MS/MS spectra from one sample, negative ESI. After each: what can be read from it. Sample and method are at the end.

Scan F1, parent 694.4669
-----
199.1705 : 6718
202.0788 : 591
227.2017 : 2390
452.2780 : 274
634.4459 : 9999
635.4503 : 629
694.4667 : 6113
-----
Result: Level 3: PC 12:0_14:0 | C34H68NO8P | [M+HCOO]-. Branching and the place of the chain on the backbone are not determined.
Assigned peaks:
- 199.1705 C12H23O2-
- 227.2017 C14H27O2-
- 634.4459 C33H65NO8P- (loss of C2H4O2)
- 694.4667 C35H69NO10P- (precursor)

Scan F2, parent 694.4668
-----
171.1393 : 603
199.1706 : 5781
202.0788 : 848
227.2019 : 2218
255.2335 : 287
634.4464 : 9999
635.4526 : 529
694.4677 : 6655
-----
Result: Lipid: PC 12:0_14:0 (C34H68NO8P, [M+HCOO]-). The spectrum gives chain length, not branching or attachment site.
Assigned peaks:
- 171.1393 C10H19O2-
- 199.1706 C12H23O2-
- 227.2019 C14H27O2-
- 634.4464 C33H65NO8P- (loss of C2H4O2)
- 694.4677 C35H69NO10P- (precursor)

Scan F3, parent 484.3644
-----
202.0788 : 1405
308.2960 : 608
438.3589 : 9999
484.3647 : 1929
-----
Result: The ion is C27H50NO6-. Confidence 0.96.
Assigned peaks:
- 308.2960 C20H38NO-
- 438.3589 C26H48NO4- (loss of CH2O2)
- 484.3647 C27H50NO6- (precursor)

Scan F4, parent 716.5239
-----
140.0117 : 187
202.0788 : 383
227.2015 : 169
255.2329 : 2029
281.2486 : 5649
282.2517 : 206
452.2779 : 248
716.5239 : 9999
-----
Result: Fragments are those of a phosphatidylethanolamine. Mass fits PE 16:0_18:1, C39H76NO8P, as [M-H]-. Double-bond positions are not determined.
Assigned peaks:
- 255.2329 C16H31O2-
- 281.2486 C18H33O2-
- 452.2779 C21H43NO7P-
- 716.5239 C39H75NO8P- (precursor)

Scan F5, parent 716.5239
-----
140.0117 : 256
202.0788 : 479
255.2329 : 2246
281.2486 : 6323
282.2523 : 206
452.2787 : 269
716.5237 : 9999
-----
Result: Fragments are those of a phosphatidylethanolamine. Mass fits PE 16:0_18:1, C39H76NO8P, as [M-H]-.
Assigned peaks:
- 140.0117 C2H7NO4P-
- 255.2329 C16H31O2-
- 281.2486 C18H33O2-
- 452.2787 C21H43NO7P-
- 716.5237 C39H75NO8P- (precursor)

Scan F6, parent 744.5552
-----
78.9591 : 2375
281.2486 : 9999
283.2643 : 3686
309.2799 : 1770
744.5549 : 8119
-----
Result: C41H79NO8P-; most likely C41H80NO8P as [M-H]-. No structure assigned. Likely class: Glycerophospholipids. Confidence 0.98.
Assigned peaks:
- 78.9591 O3P-
- 281.2486 C18H33O2-
- 283.2643 C18H35O2-
- 309.2799 C20H37O2-
- 744.5549 C41H79NO8P- (precursor)

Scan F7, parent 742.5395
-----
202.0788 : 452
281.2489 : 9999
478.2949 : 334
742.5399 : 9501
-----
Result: C41H77NO8P-; most likely C41H78NO8P as [M-H]-. No structure assigned. Likely class: Glycerophospholipids. Confidence 0.98.
Assigned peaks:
- 281.2489 C18H33O2-
- 742.5399 C41H77NO8P- (precursor)

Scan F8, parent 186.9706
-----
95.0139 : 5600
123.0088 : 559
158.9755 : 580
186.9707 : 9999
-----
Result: C6H3O5S-; most likely C6H4O5S as [M-H]-. No structure assigned. Confidence 0.99.
Possible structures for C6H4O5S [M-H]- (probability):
- 17% 5,6-dioxocyclohexa-1,3-diene-1-sulfonic acid, O=C1C=CC=C(S(=O)(=O)O)C1=O
- 9% 3,6-dioxocyclohexa-1,4-diene-1-sulfonic acid, O=C1C=CC(=O)C(S(=O)(=O)O)=C1
- 6% O=S1(=O)Oc2cccc(O)c2O1
- 6% 3,4-dioxocyclohexa-1,5-diene-1-sulfonic acid, O=C1C=CC(S(=O)(=O)O)=CC1=O
- 62% other
Assigned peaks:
- 95.0139 C5H3O2- (loss of CO3S)
- 158.9755 C5H3O4S- (loss of CO)
- 186.9707 C6H3O5S- (precursor)
